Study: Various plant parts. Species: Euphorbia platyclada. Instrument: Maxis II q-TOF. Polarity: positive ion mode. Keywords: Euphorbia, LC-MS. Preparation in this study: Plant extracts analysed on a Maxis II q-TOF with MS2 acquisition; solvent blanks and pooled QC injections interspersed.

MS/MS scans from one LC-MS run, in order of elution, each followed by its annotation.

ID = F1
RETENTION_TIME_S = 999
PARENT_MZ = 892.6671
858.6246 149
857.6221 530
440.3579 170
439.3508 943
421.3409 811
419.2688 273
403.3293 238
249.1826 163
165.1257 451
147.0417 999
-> Not annotated.

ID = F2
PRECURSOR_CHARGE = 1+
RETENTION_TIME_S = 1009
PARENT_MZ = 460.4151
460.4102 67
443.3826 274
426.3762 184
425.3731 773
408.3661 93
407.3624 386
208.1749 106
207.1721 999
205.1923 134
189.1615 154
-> Ion C30H54NO2+, likely [M+NH4]+ of C30H50O2; structure open. Class: Prenol lipids. Confidence 0.94.
Peaks: 207.1721 C14H23O+ | 407.3624 C30H47+ (loss of 2 H2O + NH3) | 425.3731 C30H49O+ (loss of H2O + NH3) | 443.3826 C30H51O2+ (loss of NH3) | 460.4102 C30H54NO2+ (precursor)

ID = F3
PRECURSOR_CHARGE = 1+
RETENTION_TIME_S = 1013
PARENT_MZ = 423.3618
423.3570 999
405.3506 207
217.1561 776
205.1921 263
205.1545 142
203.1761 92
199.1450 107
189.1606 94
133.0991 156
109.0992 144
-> The ion is C30H47O+. Confidence 0.99.
Peaks: 109.0992 C8H13+ | 217.1561 C15H21O+ | 405.3506 C30H45+ (loss of H2O) | 423.3570 C30H47O+ (precursor)

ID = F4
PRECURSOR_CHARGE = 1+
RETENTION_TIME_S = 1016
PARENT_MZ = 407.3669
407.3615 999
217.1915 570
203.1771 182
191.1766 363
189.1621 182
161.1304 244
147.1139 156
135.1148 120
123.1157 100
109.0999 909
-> The ion is C30H47+. Confidence 0.96.
Possible structures for C30H50O2 [M+H-2H2O]+ (probability): Betulin, C=C(C)C1CCC2(CO)CCC3(C)C(CCC4C5(C)CCC(O)C(C)(C)C5CCC43C)C12: 0.13 | other: 0.87
Peaks: 109.0999 C8H13+ | 123.1157 C9H15+ | 135.1148 C10H15+

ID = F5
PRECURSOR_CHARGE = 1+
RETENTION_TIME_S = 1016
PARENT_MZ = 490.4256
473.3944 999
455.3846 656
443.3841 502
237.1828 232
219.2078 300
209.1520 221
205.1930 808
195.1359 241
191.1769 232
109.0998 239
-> Ion C31H56NO3+, likely [M+NH4]+ of C31H52O3; structure open. Confidence 0.95.
Peaks: 109.0998 C8H13+ | 195.1359 C12H19O2+ | 209.1520 C13H21O2+ | 219.2078 C16H27+ | 237.1828 C15H25O2+ | 443.3841 C30H51O2+ (loss of CH5NO) | 455.3846 C31H51O2+ (loss of H2O + NH3) | 473.3944 C31H53O3+ (loss of NH3)

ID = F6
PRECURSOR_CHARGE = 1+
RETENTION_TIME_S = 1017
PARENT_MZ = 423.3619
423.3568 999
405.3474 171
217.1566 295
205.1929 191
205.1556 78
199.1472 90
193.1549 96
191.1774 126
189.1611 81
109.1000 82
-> The ion is C30H47O+. Confidence 0.99.
Peaks: 109.1000 C8H13+ | 199.1472 C15H19+ | 217.1566 C15H21O+ | 405.3474 C30H45+ (loss of H2O) | 423.3568 C30H47O+ (precursor)

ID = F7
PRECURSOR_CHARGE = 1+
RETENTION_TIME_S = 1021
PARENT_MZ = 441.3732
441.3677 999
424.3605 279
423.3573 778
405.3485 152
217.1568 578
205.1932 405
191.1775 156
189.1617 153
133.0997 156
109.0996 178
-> The ion is C30H49O2+. Confidence 1.00.
Peaks: 109.0996 C8H13+ | 217.1568 C15H21O+ | 405.3485 C30H45+ (loss of 2 H2O) | 423.3573 C30H47O+ (loss of H2O) | 441.3677 C30H49O2+ (precursor)

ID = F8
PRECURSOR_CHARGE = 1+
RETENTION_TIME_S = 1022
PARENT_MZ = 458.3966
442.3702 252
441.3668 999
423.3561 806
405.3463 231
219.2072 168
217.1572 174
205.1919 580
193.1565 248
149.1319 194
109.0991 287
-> Ion C30H52NO2+, likely [M+NH4]+ of C30H48O2; structure open. Confidence 0.94.
Peaks: 109.0991 C8H13+ | 193.1565 C13H21O+ | 217.1572 C15H21O+ | 405.3463 C30H45+ (loss of 2 H2O + NH3) | 441.3668 C30H49O2+ (loss of NH3)

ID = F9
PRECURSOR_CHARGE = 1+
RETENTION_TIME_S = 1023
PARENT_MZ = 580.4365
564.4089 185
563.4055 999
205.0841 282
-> Ion C37H58NO4+, likely [M+NH4]+ of C37H54O4; structure open. Class: Prenol lipids. Confidence 0.99.
Possible structures for C37H54O4 [M+NH4]+ (probability): Cc1c(C)c2c(c3c1OC(C)(CCCC(C)CCCC(C)CCCC(C)C)CC3)C(c1ccc(O)cc1)CC(=O)O2: 0.16 | other: 0.84
Peaks: 205.0841 C12H13O3+ | 563.4055 C37H55O4+ (loss of NH3)

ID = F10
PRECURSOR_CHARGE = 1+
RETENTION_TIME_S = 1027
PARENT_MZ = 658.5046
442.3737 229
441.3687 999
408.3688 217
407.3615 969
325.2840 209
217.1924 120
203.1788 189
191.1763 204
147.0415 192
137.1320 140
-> Ion C40H68NO6+, likely [M+NH4]+ of C40H64O6; structure open. Confidence 0.93.
Peaks: 407.3615 C30H47+ | 441.3687 C30H49O2+

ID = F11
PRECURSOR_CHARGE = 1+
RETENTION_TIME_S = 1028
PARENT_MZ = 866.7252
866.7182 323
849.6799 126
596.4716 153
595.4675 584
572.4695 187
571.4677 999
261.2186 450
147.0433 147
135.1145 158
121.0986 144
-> [M+NH4]+ of TG 52:7, C55H92O6 (rule-based lipid annotation). Only the total of carbons and double bonds is known.
Peaks: 147.0433 C9H7O2+ | 261.2186 C18H29O+ | 571.4677 C37H63O4+ | 595.4675 C39H63O4+ | 866.7182 C55H96NO6+ (precursor)

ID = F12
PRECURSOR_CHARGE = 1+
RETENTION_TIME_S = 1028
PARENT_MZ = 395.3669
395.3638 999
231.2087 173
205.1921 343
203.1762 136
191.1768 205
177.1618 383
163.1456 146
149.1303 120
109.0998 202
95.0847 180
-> The ion is C29H47+. Confidence 0.99.
Peaks: 95.0847 C7H11+ | 109.0998 C8H13+ | 231.2087 C17H27+ (loss of C12H20) | 395.3638 C29H47+ (precursor)

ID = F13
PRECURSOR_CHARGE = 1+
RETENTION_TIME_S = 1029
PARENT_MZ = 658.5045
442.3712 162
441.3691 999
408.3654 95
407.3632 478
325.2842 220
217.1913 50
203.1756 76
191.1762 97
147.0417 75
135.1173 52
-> Ion C40H68NO6+, likely [M+NH4]+ of C40H64O6; structure open. Confidence 0.94.
Peaks: 135.1173 C10H15+ | 407.3632 C30H47+ | 441.3691 C30H49O2+

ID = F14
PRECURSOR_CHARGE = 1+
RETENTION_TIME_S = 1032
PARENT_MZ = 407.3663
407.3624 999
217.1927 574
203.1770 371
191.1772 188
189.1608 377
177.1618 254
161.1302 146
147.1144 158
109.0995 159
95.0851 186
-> The ion is C30H47+. Confidence 0.96.
Possible structures for C30H50O2 [M+H-2H2O]+ (probability): Betulin, C=C(C)C1CCC2(CO)CCC3(C)C(CCC4C5(C)CCC(O)C(C)(C)C5CCC43C)C12: 0.13 | other: 0.87
Peaks: 95.0851 C7H11+ | 109.0995 C8H13+ | 407.3624 C30H47+ (precursor)

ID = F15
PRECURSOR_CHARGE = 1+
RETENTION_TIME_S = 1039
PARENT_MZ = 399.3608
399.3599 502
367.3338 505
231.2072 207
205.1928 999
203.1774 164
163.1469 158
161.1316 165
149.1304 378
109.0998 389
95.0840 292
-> The ion is C28H47O+. Confidence 0.96.
Peaks: 95.0840 C7H11+ | 109.0998 C8H13+ | 163.1469 C12H19+ | 367.3338 C27H43+ (loss of CH4O) | 399.3599 C28H47O+ (precursor)

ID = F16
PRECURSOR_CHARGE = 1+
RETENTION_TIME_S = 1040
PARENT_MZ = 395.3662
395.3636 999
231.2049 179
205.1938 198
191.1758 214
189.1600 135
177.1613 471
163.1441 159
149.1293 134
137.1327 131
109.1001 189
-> The ion is C29H47+. Confidence 0.99.
Peaks: 109.1001 C8H13+ | 395.3636 C29H47+ (precursor)

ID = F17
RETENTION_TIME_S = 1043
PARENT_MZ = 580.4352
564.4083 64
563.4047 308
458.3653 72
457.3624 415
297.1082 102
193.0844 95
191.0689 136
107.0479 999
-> Not annotated.

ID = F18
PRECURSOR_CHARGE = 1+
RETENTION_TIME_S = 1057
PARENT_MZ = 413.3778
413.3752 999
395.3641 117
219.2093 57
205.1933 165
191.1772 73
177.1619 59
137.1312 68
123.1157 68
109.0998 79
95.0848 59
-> The ion is C29H49O+. Confidence 1.00.
Peaks: 95.0848 C7H11+ | 109.0998 C8H13+ | 123.1157 C9H15+ | 219.2093 C16H27+ (loss of C13H22O) | 395.3641 C29H47+ (loss of H2O) | 413.3752 C29H49O+ (precursor)

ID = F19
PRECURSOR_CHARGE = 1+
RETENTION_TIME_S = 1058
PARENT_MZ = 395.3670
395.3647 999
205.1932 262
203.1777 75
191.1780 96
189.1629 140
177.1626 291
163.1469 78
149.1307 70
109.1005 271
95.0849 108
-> The ion is C29H47+. Confidence 0.99.
Peaks: 95.0849 C7H11+ | 109.1005 C8H13+ | 163.1469 C12H19+ | 395.3647 C29H47+ (precursor)

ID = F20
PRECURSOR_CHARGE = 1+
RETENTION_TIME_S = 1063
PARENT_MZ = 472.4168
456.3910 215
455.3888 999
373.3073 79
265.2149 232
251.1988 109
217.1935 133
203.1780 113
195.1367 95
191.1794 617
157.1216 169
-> Ion formula probably C31H54NO2+. Confidence 0.52.
Peaks: 157.1216 C9H17O2+ | 195.1367 C12H19O2+ | 251.1988 C16H27O2+ | 265.2149 C17H29O2+ | 373.3073 C25H41O2+ (loss of C6H13N) | 455.3888 C31H51O2+ (loss of NH3)

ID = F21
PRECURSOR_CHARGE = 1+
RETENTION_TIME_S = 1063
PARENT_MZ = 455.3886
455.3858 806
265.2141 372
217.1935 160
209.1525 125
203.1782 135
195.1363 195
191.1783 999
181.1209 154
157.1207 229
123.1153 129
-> The ion is C31H51O2+. Confidence 0.99.
Peaks: 123.1153 C9H15+ | 157.1207 C9H17O2+ | 181.1209 C11H17O2+ | 195.1363 C12H19O2+ | 209.1525 C13H21O2+ | 265.2141 C17H29O2+ (loss of C14H22) | 455.3858 C31H51O2+ (precursor)

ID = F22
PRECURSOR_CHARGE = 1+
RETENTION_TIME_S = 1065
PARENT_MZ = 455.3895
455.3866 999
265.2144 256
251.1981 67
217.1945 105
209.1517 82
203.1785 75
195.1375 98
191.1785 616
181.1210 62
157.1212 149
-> The ion is C31H51O2+. Confidence 0.99.
Peaks: 157.1212 C9H17O2+ | 181.1210 C11H17O2+ | 195.1375 C12H19O2+ | 209.1517 C13H21O2+ | 251.1981 C16H27O2+ | 265.2144 C17H29O2+ (loss of C14H22) | 455.3866 C31H51O2+ (precursor)

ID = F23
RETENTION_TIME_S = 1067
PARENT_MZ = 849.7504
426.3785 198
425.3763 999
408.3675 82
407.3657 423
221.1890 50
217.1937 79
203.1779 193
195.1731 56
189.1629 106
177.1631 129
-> Not annotated.

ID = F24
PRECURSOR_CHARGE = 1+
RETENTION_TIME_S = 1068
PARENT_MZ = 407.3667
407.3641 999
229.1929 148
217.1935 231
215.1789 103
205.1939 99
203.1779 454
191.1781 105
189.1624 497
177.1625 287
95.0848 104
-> The ion is C30H47+. Confidence 0.96.
Possible structures for C30H50O2 [M+H-2H2O]+ (probability): Betulin, C=C(C)C1CCC2(CO)CCC3(C)C(CCC4C5(C)CCC(O)C(C)(C)C5CCC43C)C12: 0.13 | other: 0.87
Peaks: 95.0848 C7H11+ | 215.1789 C16H23+ (loss of C14H24) | 229.1929 C17H25+ (loss of C13H22) | 407.3641 C30H47+ (precursor)

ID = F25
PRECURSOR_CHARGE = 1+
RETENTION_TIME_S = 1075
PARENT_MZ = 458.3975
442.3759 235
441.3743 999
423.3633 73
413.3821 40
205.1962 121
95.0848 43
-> Ion C30H52NO2+, likely [M+NH4]+ of C30H48O2; structure open. Confidence 0.93.
Possible structures for C30H48O2 [M+NH4]+ (probability): Roburic acid, C=C(C)C1CCC2(C)C(CC=C3C4C(C)C(C)CCC4(C)CCC32C)C1(C)CCC(=O)O: 0.05 | CC1CCC2(C)CCC3(C)C(=CCC4C5(C)CCC(=O)OC(C)(C)C5CCC43C)C2C1C: 0.05 | other: 0.90
Peaks: 95.0848 C7H11+ | 423.3633 C30H47O+ (loss of H2O + NH3) | 441.3743 C30H49O2+ (loss of NH3)

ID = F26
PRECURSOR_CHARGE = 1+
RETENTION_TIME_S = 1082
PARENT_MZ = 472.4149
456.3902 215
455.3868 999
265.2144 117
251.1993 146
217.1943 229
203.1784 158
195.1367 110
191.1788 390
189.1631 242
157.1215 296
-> Ion formula probably C31H54NO2+. Confidence 0.52.
Peaks: 157.1215 C9H17O2+ | 195.1367 C12H19O2+ | 251.1993 C16H27O2+ | 265.2144 C17H29O2+ | 455.3868 C31H51O2+ (loss of NH3)

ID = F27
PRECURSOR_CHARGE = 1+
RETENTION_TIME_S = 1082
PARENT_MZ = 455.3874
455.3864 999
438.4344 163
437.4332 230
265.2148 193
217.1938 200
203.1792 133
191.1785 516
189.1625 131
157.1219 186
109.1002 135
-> The ion is C31H51O2+. Confidence 0.99.
Peaks: 109.1002 C8H13+ | 157.1219 C9H17O2+ | 265.2148 C17H29O2+ (loss of C14H22) | 455.3864 C31H51O2+ (precursor)

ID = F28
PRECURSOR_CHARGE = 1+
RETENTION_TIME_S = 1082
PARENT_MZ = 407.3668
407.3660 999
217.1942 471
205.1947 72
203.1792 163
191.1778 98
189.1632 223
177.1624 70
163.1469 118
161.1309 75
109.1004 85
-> The ion is C30H47+. Confidence 0.96.
Possible structures for C30H50O2 [M+H-2H2O]+ (probability): Betulin, C=C(C)C1CCC2(CO)CCC3(C)C(CCC4C5(C)CCC(O)C(C)(C)C5CCC43C)C12: 0.13 | other: 0.87
Peaks: 109.1004 C8H13+ | 163.1469 C12H19+ | 407.3660 C30H47+ (precursor)

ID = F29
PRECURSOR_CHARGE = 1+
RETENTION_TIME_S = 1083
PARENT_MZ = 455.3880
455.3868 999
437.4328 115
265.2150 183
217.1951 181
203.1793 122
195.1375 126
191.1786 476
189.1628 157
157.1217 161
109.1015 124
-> The ion is C31H51O2+. Confidence 0.99.
Peaks: 109.1015 C8H13+ | 157.1217 C9H17O2+ | 195.1375 C12H19O2+ | 265.2150 C17H29O2+ (loss of C14H22) | 455.3868 C31H51O2+ (precursor)

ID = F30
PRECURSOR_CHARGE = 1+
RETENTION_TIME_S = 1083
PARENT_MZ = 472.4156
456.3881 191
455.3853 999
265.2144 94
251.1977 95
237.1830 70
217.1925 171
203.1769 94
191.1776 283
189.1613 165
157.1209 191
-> Ion formula probably C31H54NO2+. Confidence 0.52.
Peaks: 157.1209 C9H17O2+ | 237.1830 C15H25O2+ | 251.1977 C16H27O2+ | 265.2144 C17H29O2+ | 455.3853 C31H51O2+ (loss of NH3)

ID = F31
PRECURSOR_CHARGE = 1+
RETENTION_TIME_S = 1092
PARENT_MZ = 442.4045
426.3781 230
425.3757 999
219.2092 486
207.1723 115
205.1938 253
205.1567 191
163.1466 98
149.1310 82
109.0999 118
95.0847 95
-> Ion C30H52NO+, likely [M+NH4]+ of C30H48O; structure open. Confidence 0.92.
Peaks: 95.0847 C7H11+ | 109.0999 C8H13+ | 163.1466 C12H19+ | 205.1567 C14H21O+ | 207.1723 C14H23O+ | 219.2092 C16H27+ | 425.3757 C30H49O+ (loss of NH3)

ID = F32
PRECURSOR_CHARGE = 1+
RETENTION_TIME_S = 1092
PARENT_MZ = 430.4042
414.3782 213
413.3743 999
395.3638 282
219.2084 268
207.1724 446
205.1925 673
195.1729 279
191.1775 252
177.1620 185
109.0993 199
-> Ion C29H52NO+, likely [M+NH4]+ of C29H48O; structure open. Confidence 0.85.
Peaks: 109.0993 C8H13+ | 195.1729 C13H23O+ | 207.1724 C14H23O+ | 219.2084 C16H27+ | 395.3638 C29H47+ (loss of H2O + NH3) | 413.3743 C29H49O+ (loss of NH3)

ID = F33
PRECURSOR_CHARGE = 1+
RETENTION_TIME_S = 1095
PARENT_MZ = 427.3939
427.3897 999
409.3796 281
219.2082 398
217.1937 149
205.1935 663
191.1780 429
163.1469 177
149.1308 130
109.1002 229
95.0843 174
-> The ion is C30H51O+. Class: Prenol lipids. Confidence 1.00.
Peaks: 95.0843 C7H11+ | 109.1002 C8H13+ | 163.1469 C12H19+ | 219.2082 C16H27+ | 409.3796 C30H49+ (loss of H2O) | 427.3897 C30H51O+ (precursor)

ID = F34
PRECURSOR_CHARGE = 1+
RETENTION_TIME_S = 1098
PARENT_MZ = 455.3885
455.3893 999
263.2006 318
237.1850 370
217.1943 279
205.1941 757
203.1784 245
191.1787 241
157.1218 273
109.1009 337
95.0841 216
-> The ion is C31H51O2+. Confidence 1.00.
Peaks: 95.0841 C7H11+ | 109.1009 C8H13+ | 157.1218 C9H17O2+ | 237.1850 C15H25O2+ | 263.2006 C17H27O2+ (loss of C14H24) | 455.3893 C31H51O2+ (precursor)

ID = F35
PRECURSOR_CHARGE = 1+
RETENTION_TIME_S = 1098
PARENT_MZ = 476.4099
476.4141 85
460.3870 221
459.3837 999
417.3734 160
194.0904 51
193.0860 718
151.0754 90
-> Ion C30H54NO3+, likely [M+NH4]+ of C30H50O3; structure open. Confidence 0.96.
Possible structures for C30H50O3 [M+NH4]+ (probability): CC(=O)Oc1cc2c(c(C)c1C)OC(C)(CCCC(C)CCCC(C)CCCC(C)C)CC2: 0.14 | CC(=O)Oc1c(C)cc2c(c1C)CCC(C)(CCCC(C)CCCC(C)CCCC(C)C)O2: 0.08 | CC(=O)Oc1cc(C)c2c(c1C)CCC(C)(CCCC(C)CCCC(C)CCCC(C)C)O2: 0.07 | COc1c(C)c(C)c2c(c1C=O)CCC(C)(CCCC(C)CCCC(C)CCCC(C)C)O2: 0.03 | other: 0.68
Peaks: 151.0754 C9H11O2+ | 193.0860 C11H13O3+ | 417.3734 C28H49O2+ (loss of C2H5NO) | 459.3837 C30H51O3+ (loss of NH3) | 476.4141 C30H54NO3+ (precursor)

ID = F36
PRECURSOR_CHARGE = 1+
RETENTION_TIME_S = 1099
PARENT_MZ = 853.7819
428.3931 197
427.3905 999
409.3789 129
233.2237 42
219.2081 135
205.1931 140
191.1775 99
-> The ion is C60H101O2+. Confidence 0.93.
Peaks: 219.2081 C16H27+ | 233.2237 C17H29+ | 409.3789 C30H49+ | 427.3905 C30H51O+

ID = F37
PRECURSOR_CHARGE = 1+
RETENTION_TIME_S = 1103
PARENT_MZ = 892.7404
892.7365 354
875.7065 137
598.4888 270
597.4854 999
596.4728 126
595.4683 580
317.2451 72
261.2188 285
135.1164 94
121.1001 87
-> The ion is C57H98NO6+. Class: Glycerolipids. Confidence 0.99.
Peaks: 135.1164 C10H15+ | 261.2188 C18H29O+ | 317.2451 C21H33O2+ | 595.4683 C39H63O4+ | 597.4854 C39H65O4+ | 875.7065 C57H95O6+ (loss of NH3) | 892.7365 C57H98NO6+ (precursor)

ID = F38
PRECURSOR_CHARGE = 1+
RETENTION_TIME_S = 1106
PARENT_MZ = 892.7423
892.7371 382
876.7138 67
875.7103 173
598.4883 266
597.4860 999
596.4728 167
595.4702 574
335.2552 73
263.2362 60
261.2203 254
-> The ion is C57H98NO6+. Class: Glycerolipids. Confidence 0.99.
Peaks: 261.2203 C18H29O+ | 263.2362 C18H31O+ | 335.2552 C21H35O3+ | 595.4702 C39H63O4+ | 597.4860 C39H65O4+ | 875.7103 C57H95O6+ (loss of NH3) | 892.7371 C57H98NO6+ (precursor)
